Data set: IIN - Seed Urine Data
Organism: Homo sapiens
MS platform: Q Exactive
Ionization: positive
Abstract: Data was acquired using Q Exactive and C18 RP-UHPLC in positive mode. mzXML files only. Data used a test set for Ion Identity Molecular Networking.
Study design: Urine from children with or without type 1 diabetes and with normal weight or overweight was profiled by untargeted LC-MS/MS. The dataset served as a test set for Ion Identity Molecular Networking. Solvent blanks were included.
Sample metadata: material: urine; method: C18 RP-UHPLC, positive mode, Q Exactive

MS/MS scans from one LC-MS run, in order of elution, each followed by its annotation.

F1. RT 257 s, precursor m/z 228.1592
* 60.045 15 (C2H6NO+)
* 67.055 19 (C5H7+)
* 81.070 45 (C6H9+)
* 123.117 55 (C9H15+)
* 133.101 4
* 140.143 100 (C9H18N+)
* 141.147 5
* 151.112 8
* 182.154 30 (C11H20NO+)
* 186.149 37 (C10H20NO2+)
Result: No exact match. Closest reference: 1-acetamido-4-methylcyclohexane-1-carboxylic acid, CC(=O)NC1(C(=O)O)CCC(C)CC1 ([M+H]+ 200.1281), shifted by +28.0313 (+C2H4). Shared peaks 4, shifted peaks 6. That gives C12H21NO3 ([M+H]+). The formula is firmer than the structure.

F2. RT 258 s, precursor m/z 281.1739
* 81.070 43 (C6H9+)
* 93.070 31 (C7H9+)
* 95.085 33 (C7H11+)
* 107.085 33 (C8H11+)
* 109.101 25 (C8H13+)
* 119.086 33 (C9H11+)
* 121.101 34 (C9H13+)
* 133.101 32 (C10H13+)
* 199.148 39 (C15H19+)
* 217.159 48 (C15H21O+)
* 235.169 82 (C15H23O2+)
* 245.153 42 (C16H21O2+)
* 263.164 100 (C16H23O3+)
* 281.172 46 (C16H25O4+ (precursor))
Result: Ion C16H25O4+, likely [M+H]+ of C16H24O4; structure open.
Possible structures (probability): CC1CCCC=CC2CC(O)CC2C(O)C=CC(=O)O1 as [M+H]+ (0.46); 13,14-dihydro-15-keto-tetranor Prostaglandin D2, CCCCCC(=O)CCC1C(=O)CC(O)C1CCC(=O)O as [M+H-H2O]+ (0.06); CCCCCC(O)C=CC1=C(CCC(=O)O)C(=O)CC1 as [M+H]+ (0.03); not listed (0.45)

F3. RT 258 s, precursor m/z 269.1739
* 67.055 35 (C5H7+)
* 81.070 60 (C6H9+)
* 93.070 41 (C7H9+)
* 95.085 52 (C7H11+)
* 107.085 44 (C8H11+)
* 121.101 44 (C9H13+)
* 123.117 39 (C9H15+)
* 140.143 43
* 145.101 35 (C11H13+)
* 149.096 34 (C10H13O+)
* 182.154 36
* 205.159 66 (C14H21O+)
* 233.154 100 (C15H21O2+)
* 251.164 51 (C15H23O3+)
Result: The ion is C15H25O4+.

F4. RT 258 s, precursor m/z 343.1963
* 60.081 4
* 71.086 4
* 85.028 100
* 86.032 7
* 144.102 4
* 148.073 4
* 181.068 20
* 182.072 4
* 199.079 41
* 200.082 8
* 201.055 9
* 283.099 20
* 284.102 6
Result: No confident match or formula.

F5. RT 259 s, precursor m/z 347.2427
* 67.055 17 (C5H7+)
* 81.070 32 (C6H9+)
* 85.029 100 (C4H5O2+)
* 93.070 20 (C7H9+)
* 95.085 24 (C7H11+)
* 105.070 16 (C8H9+)
* 107.086 16 (C8H11+)
* 109.101 17 (C8H13+)
* 133.101 31 (C10H13+)
* 257.153 18
* 275.164 31
* 275.199 16
* 293.174 16
* 293.210 22 (C18H29O3+)
Result: Ion C18H35O6+, likely [M+H]+ of C18H34O6; structure open.

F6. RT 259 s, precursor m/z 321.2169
* 83.086 5 (C6H11+)
* 126.091 7 (C7H12NO+)
* 136.112 35 (C9H14N+)
* 178.122 9 (C11H16NO+)
* 196.133 100 (C11H18NO2+)
* 197.136 5
* 261.196 15 (C16H25N2O+)
* 321.217 9 (C18H29N2O3+ (precursor))
Result: Ion formula probably C18H29N2O3+.

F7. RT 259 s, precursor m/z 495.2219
* 85.028 5 (C4H5O2+)
* 97.101 5 (C7H13+)
* 125.096 7 (C8H13O+)
* 149.096 12 (C10H13O+)
* 165.091 100 (C10H13O2+)
* 166.094 7
* 177.091 9 (C11H13O2+)
* 189.091 7 (C12H13O2+)
* 191.107 5 (C12H15O2+)
* 203.107 21 (C13H15O2+)
* 273.148 5 (C17H21O3+)
* 283.168 22 (C19H23O2+)
* 301.179 41 (C19H25O3+)
* 319.189 26 (C19H27O4+)
Result: The ion is C25H35O10+.

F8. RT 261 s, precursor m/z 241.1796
* 81.070 59 (C6H9+)
* 93.070 75 (C7H9+)
* 95.085 81 (C7H11+)
* 107.085 62 (C8H11+)
* 109.101 41 (C8H13+)
* 121.101 100 (C9H13+)
* 135.117 39 (C10H15+)
* 159.117 73 (C12H15+)
* 163.148 39 (C12H19+)
* 177.127 52 (C12H17O+)
* 177.164 59 (C13H21+)
* 187.148 41 (C14H19+)
* 205.122 68
* 223.169 38 (C14H23O2+)
Result: Level 3: related to the [M+H]+ ion of ilicic acid, C=C(C(=O)O)C1CCC2(C)CCCC(C)(O)C2C1, with -C (-12.0000 Da). (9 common, 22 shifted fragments) So [M+H]+ of C14H24O3. The scaffold is a hypothesis.

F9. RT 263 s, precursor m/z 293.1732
* 81.070 51 (C6H9+)
* 95.086 52 (C7H11+)
* 119.085 52 (C9H11+)
* 121.101 38 (C9H13+)
* 131.085 41 (C10H11+)
* 145.101 49 (C11H13+)
* 168.102 37
* 211.148 43 (C16H19+)
* 229.158 52 (C16H21O+)
* 239.143 42 (C17H19O+)
* 257.153 88 (C17H21O2+)
* 275.164 100 (C17H23O3+)
* 275.199 41
* 293.174 56 (C17H25O4+ (precursor))
Result: Ion formula probably C17H25O4+.

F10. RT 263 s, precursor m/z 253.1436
* 81.070 43 (C6H9+)
* 93.070 48 (C7H9+)
* 95.086 42 (C7H11+)
* 119.086 47 (C9H11+)
* 133.065 41 (C9H9O+)
* 133.101 74 (C10H13+)
* 147.117 47 (C11H15+)
* 171.117 67 (C13H15+)
* 175.112 42 (C12H15O+)
* 188.070 45
* 189.127 61 (C13H17O+)
* 211.108 64
* 217.122 100 (C14H17O2+)
* 235.133 77 (C14H19O3+)
Result: The ion is C14H21O4+.

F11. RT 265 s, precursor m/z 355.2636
* 67.055 27 (C5H7+)
* 81.070 69 (C6H9+)
* 93.070 42 (C7H9+)
* 95.085 31 (C7H11+)
* 105.070 36 (C8H9+)
* 107.086 38 (C8H11+)
* 131.085 28 (C10H11+)
* 133.101 46 (C10H13+)
* 135.117 47 (C10H15+)
* 145.101 63 (C11H13+)
* 147.117 40 (C11H15+)
* 153.127 58 (C10H17O+)
* 159.117 82 (C12H15+)
* 355.263 100 (C24H35O2+ (precursor))
Result: The ion is C24H35O2+. Class: Steroids and steroid derivatives.

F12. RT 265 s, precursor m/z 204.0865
* 60.045 21 (C2H6NO+)
* 84.044 19 (C4H6NO+)
* 84.960 36
* 96.044 11 (C5H6NO+)
* 98.060 10 (C5H8NO+)
* 98.987 9
* 116.997 13
* 126.055 44 (C6H8NO2+)
* 135.008 15
* 138.055 100 (C7H8NO2+)
* 144.065 28 (C6H10NO3+)
* 144.992 15
* 163.003 51
* 168.065 12 (C8H10NO3+)
Result: The ion is C8H14NO5+. Class: Organooxygen compounds.

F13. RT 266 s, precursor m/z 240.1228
* 67.054 10 (C5H7+)
* 69.070 6 (C5H9+)
* 81.070 12 (C6H9+)
* 89.060 6 (C4H9O2+)
* 93.070 9 (C7H9+)
* 95.086 11 (C7H11+)
* 105.070 7 (C8H9+)
* 107.086 6 (C8H11+)
* 109.101 8 (C8H13+)
* 114.066 19
* 119.086 7 (C9H11+)
* 121.101 8 (C9H13+)
* 165.091 100 (C10H13O2+)
* 221.154 9
Result: The ion is C12H18NO4+. Class: Carboxylic acids and derivatives.

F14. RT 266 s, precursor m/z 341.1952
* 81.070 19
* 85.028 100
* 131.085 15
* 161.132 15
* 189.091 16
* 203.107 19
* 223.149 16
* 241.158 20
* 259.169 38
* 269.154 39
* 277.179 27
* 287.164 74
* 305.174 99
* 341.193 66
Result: Not annotated.

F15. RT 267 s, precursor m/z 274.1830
* 69.070 59 (C5H9+)
* 81.070 35 (C6H9+)
* 95.085 49 (C7H11+)
* 119.086 20 (C9H11+)
* 127.021 28 (C6H7OS+)
* 135.117 15 (C10H15+)
* 137.132 25 (C10H17+)
* 145.032 39 (C6H9O2S+)
* 161.132 36 (C12H17+)
* 169.105 100 (C10H17S+)
* 183.120 16 (C11H19S+)
* 211.115 41 (C12H19OS+)
* 229.126 88 (C12H21O2S+)
* 257.157 70 (C14H25O2S+)
Result: The ion is C14H28NO2S+.

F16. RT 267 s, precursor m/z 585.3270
* 145.101 3
* 159.117 5 (C12H15+)
* 199.148 3
* 213.164 6 (C16H21+)
* 245.154 4
* 319.242 3
* 337.252 7
* 355.263 100 (C24H35O2+)
* 356.267 12
* 373.274 32 (C24H37O3+)
* 374.279 4
Result: Ion C30H49O11+, likely [M+H]+ of C30H48O11; structure open.
Possible structures for C30H48O11 [M+H]+ (probability): hyocholate 6-O-(beta-glucuronate), CC(CCC(=O)O)C1CCC2C3C(O)C(OC4OC(C(=O)O)C(O)C(O)C4O)C4CC(O)CCC4(C)C3CCC12C (0.08); CC(CCC(=O)O)C1CCC2C3C(OC4OC(C(=O)O)C(O)C(O)C4O)C(O)C4CC(O)CCC4(C)C3CCC12C (0.06); not listed (0.86)

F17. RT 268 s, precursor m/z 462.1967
* 209.117 100 (C12H17O3+)
* 210.121 5
* 251.128 55 (C14H19O4+)
* 252.131 4
* 269.138 16 (C14H21O5+)
Result: Ion C20H32NO11+, likely [M+NH4]+ of C20H28O11; structure open.

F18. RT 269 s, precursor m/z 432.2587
* 81.070 89 (C6H9+)
* 85.029 27 (C4H5O2+)
* 95.085 35 (C7H11+)
* 107.085 21 (C8H11+)
* 109.101 24 (C8H13+)
* 119.085 36 (C9H11+)
* 121.101 29 (C9H13+)
* 141.018 43 (C6H5O4+)
* 147.117 27 (C11H15+)
* 161.133 35 (C12H17+)
* 163.148 97 (C12H19+)
* 203.180 100 (C15H23+)
* 221.190 58 (C15H25O+)
* 257.226 22 (C19H29+)
Result: Ion C21H38NO8+, likely [M+NH4]+ of C21H34O8; structure open.

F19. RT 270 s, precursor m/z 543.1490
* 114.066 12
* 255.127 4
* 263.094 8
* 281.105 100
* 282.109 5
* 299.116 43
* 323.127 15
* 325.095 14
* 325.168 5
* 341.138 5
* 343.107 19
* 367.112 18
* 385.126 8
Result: No annotation.

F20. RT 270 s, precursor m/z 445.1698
* 119.085 5 (C9H11+)
* 209.117 100 (C12H17O3+)
* 210.121 6
* 251.128 34 (C14H19O4+)
* 269.138 10 (C14H21O5+)
Result: Ion C20H29O11+, likely [M+H]+ of C20H28O11; structure open.
Possible structures for C20H28O11 [M+H]+ (probability): CCCCCc1oc(CCC(=O)OC2OC(C(=O)O)C(O)C(O)C2O)c(C(=O)O)c1C (in silico) (0.11); not listed (0.89)
